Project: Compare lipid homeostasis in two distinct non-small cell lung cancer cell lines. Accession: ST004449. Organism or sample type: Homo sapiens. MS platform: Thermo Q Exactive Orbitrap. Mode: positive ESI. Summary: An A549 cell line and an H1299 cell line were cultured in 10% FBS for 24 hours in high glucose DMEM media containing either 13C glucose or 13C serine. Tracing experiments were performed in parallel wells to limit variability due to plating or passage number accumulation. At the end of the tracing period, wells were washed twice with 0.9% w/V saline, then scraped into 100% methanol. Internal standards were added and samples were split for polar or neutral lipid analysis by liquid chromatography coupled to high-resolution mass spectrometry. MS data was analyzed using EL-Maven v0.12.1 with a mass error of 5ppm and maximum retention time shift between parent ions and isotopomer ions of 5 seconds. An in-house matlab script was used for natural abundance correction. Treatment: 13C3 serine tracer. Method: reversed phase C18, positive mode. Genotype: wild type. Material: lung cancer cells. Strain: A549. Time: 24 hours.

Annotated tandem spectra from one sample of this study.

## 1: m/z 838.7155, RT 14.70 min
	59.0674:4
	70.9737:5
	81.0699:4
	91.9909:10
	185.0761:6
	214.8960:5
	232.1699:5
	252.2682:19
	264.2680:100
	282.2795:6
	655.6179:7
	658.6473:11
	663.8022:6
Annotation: Head-group and chain ions give hexosylceramide: HexCer 18:1;O2/26:1, C50H95NO8, [M+H]+.
Assigned peaks: 658.6473 C44H84NO2+ | 282.2795 C18H36NO+ | 264.2680 C18H34N+ | 252.2682 C17H34N+ | 232.1699 C15H22NO+ | 81.0699 C6H9+

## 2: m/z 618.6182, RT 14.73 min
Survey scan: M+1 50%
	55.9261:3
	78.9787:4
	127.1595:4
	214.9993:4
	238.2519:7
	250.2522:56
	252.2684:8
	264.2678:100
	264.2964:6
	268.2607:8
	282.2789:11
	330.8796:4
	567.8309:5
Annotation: ceramide; Cer 41:1;O2; C41H81NO3; [M+H-H2O]+. Only the total of carbons and double bonds is known.
Assigned peaks: 282.2789 C18H36NO+ | 264.2678 C18H34N+ | 252.2684 C17H34N+ | 250.2522 C17H32N+ | 238.2519 C16H32N+

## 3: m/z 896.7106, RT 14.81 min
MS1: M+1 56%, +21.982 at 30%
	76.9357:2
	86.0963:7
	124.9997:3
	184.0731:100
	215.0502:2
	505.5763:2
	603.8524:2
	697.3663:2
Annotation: phosphatidylcholine; PC 44:3; C52H98NO8P; [M+H]+. Sum composition; the individual chains are not resolved.
Assigned peaks: 184.0731 C5H15NO4P+ | 86.0963 C5H12N+

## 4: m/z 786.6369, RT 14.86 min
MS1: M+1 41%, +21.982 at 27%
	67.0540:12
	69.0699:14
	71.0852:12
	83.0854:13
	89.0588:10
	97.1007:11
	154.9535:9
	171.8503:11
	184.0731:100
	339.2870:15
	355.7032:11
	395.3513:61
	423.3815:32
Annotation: Composition C45H89NO7P+; not identified further. (p = 0.99).
Assigned peaks: 423.3815 C27H51O3+ | 395.3513 C25H47O3+ | 184.0731 C5H15NO4P+ | 97.1007 C7H13+ | 83.0854 C6H11+ | 71.0852 C5H11+ | 69.0699 C5H9+ | 67.0540 C5H7+

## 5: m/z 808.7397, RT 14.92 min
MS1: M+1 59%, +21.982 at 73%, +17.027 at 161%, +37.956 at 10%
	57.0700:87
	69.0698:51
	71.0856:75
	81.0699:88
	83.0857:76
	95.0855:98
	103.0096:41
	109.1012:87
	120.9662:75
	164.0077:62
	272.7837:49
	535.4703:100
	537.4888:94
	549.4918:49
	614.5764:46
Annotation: Best ion formula, uncertain: C50H98NO6+.
Assigned peaks: 537.4888 C34H65O4+ | 535.4703 C34H63O4+ | 109.1012 C8H13+ | 95.0855 C7H11+ | 83.0857 C6H11+ | 81.0699 C6H9+ | 71.0856 C5H11+ | 69.0698 C5H9+ | 57.0700 C4H9+

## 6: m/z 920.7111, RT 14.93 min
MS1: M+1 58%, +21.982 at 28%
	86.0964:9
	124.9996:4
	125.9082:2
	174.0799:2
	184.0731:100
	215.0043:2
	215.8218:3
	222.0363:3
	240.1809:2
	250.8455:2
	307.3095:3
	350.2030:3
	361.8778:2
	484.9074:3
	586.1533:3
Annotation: Level 3: PC 46:5 | C54H98NO8P | [M+H]+. Only the total of carbons and double bonds is known.
Assigned peaks: 184.0731 C5H15NO4P+ | 86.0964 C5H12N+

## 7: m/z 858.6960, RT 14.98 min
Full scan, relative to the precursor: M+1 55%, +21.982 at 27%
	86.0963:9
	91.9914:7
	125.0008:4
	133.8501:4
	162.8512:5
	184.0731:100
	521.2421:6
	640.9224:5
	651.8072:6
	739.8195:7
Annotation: Level 3: PC 41:1 | C49H96NO8P | [M+H]+.
Assigned peaks: 184.0731 C5H15NO4P+ | 86.0963 C5H12N+

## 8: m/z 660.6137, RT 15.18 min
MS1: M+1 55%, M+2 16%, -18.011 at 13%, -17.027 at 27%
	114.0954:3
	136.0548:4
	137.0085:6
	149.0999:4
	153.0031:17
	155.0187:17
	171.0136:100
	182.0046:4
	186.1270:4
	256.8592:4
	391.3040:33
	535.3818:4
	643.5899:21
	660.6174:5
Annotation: Unknown.

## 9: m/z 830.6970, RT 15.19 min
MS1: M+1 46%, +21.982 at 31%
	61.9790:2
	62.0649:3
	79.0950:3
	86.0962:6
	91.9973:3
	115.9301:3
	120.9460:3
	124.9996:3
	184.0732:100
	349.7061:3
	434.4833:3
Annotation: [M+H]+ of PC O-40:1, C48H96NO7P (rule-based lipid annotation).
Assigned peaks: 184.0732 C5H15NO4P+ | 86.0962 C5H12N+

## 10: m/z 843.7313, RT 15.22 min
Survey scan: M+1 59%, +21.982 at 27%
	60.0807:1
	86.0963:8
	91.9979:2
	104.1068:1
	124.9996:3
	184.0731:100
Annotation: sphingomyelin; SM 44:1;O2; C49H99N2O6P; [M+H]+. Only the total of carbons and double bonds is known.
Assigned peaks: 184.0731 C5H15NO4P+ | 86.0963 C5H12N+

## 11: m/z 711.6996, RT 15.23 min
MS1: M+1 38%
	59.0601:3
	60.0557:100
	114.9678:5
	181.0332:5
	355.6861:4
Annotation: Unknown.

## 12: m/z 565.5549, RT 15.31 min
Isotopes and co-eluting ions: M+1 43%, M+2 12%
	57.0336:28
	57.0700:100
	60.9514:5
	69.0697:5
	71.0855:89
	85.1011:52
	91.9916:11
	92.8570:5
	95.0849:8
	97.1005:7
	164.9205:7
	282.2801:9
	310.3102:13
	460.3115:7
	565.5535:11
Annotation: Composition C37H73O3+; not identified further. This ion alone may not settle the call. (p = 0.96).
Assigned peaks: 565.5535 C37H73O3+ precursor | 97.1005 C7H13+ | 95.0849 C7H11+ | 85.1011 C6H13+ | 71.0855 C5H11+ | 69.0697 C5H9+ | 57.0700 C4H9+ | 57.0336 C3H5O+

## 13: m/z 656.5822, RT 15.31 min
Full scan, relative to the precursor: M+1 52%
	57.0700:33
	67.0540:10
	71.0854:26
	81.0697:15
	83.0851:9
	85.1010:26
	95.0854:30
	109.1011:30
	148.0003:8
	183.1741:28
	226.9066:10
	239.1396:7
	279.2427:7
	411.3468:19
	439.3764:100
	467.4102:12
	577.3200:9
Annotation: triacylglycerol; TG 36:0; C39H74O6; [M+NH4]+.
Assigned peaks: 467.4102 C29H55O4+ | 439.3764 C27H51O4+ | 411.3468 C25H47O4+ | 183.1741 C12H23O+ | 109.1011 C8H13+ | 95.0854 C7H11+ | 85.1010 C6H13+ | 83.0851 C6H11+ | 81.0697 C6H9+ | 71.0854 C5H11+ | 67.0540 C5H7+ | 57.0700 C4H9+

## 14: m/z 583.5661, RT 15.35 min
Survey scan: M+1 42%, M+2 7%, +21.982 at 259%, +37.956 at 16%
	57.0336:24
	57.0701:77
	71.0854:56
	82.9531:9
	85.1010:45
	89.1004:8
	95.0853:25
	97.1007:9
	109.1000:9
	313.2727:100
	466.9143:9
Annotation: Composition C37H75O4+; not identified further. (p = 1.00).
Assigned peaks: 313.2727 C19H37O3+ | 109.1000 C8H13+ | 97.1007 C7H13+ | 95.0853 C7H11+ | 85.1010 C6H13+ | 71.0854 C5H11+ | 57.0701 C4H9+ | 57.0336 C3H5O+

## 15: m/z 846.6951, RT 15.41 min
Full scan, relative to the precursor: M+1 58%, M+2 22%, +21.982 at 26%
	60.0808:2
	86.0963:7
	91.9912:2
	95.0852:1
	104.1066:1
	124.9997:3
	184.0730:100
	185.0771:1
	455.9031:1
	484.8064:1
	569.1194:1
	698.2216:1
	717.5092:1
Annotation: phosphatidylcholine; PC 40:0; C48H96NO8P; [M+H]+.
Assigned peaks: 184.0730 C5H15NO4P+ | 86.0963 C5H12N+

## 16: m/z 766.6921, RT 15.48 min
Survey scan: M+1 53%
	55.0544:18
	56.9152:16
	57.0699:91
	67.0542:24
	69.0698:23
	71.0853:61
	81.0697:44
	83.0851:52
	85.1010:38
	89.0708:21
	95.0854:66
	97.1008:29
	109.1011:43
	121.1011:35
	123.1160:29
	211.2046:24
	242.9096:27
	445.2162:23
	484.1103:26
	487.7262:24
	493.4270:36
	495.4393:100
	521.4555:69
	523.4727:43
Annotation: [M+NH4]+ of TG 44:1, C47H88O6 (rule-based lipid annotation).
Assigned peaks: 523.4727 C33H63O4+ | 521.4555 C33H61O4+ | 495.4393 C31H59O4+ | 211.2046 C14H27O+ | 123.1160 C9H15+ | 121.1011 C9H13+ | 109.1011 C8H13+ | 97.1008 C7H13+ | 95.0854 C7H11+ | 85.1010 C6H13+ | 83.0851 C6H11+ | 81.0697 C6H9+ | 71.0853 C5H11+ | 69.0698 C5H9+ | 67.0542 C5H7+ | 57.0699 C4H9+ | 55.0544 C4H7+

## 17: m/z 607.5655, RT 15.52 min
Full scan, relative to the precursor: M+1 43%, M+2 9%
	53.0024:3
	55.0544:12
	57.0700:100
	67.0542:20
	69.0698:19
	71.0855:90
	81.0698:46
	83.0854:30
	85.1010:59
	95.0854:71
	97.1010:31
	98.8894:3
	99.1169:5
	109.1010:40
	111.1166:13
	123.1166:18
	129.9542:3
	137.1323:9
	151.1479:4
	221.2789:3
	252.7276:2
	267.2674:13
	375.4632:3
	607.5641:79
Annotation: Composition C39H75O4+; not identified further. (p = 1.00).
Assigned peaks: 607.5641 C39H75O4+ precursor | 267.2674 C18H35O+ | 137.1323 C10H17+ | 123.1166 C9H15+ | 111.1166 C8H15+ | 109.1010 C8H13+ | 99.1169 C7H15+ | 97.1010 C7H13+ | 95.0854 C7H11+ | 85.1010 C6H13+ | 83.0854 C6H11+ | 81.0698 C6H9+ | 71.0855 C5H11+ | 69.0698 C5H9+ | 67.0542 C5H7+ | 57.0700 C4H9+ | 55.0544 C4H7+

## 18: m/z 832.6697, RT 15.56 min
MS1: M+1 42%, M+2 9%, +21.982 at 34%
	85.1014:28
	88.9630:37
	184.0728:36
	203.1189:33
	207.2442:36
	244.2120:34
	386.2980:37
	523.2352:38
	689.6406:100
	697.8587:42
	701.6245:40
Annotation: Unknown.

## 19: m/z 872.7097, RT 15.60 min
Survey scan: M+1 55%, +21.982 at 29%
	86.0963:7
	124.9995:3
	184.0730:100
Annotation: Ion C50H99NO8P+, likely [M+H]+ of C50H98NO8P; structure open. (p = 1.00).
Assigned peaks: 184.0730 C5H15NO4P+ | 86.0963 C5H12N+

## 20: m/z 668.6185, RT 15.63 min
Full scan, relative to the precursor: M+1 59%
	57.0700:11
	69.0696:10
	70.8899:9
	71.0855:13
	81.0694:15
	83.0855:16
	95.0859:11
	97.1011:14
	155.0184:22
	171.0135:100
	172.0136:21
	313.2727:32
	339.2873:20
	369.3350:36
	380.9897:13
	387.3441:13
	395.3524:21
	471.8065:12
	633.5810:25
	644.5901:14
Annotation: Level 3: DG 38:1 | C41H78O5 | [M+NH4]+.
Assigned peaks: 633.5810 C41H77O4+ loss of H2O + NH3 | 395.3524 C25H47O3+ | 369.3350 C23H45O3+ | 313.2727 C19H37O3+ | 97.1011 C7H13+ | 95.0859 C7H11+ | 83.0855 C6H11+ | 81.0694 C6H9+ | 71.0855 C5H11+ | 69.0696 C5H9+ | 57.0700 C4H9+

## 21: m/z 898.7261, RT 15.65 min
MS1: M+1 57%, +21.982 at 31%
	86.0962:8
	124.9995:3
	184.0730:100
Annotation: Ion C52H101NO8P+, likely [M+H]+ of C52H100NO8P; structure open. (p = 0.99).
Assigned peaks: 184.0730 C5H15NO4P+ | 86.0962 C5H12N+

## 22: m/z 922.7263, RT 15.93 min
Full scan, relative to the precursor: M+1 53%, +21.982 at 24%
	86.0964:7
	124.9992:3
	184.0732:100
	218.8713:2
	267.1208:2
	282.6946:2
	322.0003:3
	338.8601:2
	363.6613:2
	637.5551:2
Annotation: phosphatidylcholine; PC 46:4; C54H100NO8P; [M+H]+.
Assigned peaks: 184.0732 C5H15NO4P+ | 86.0964 C5H12N+
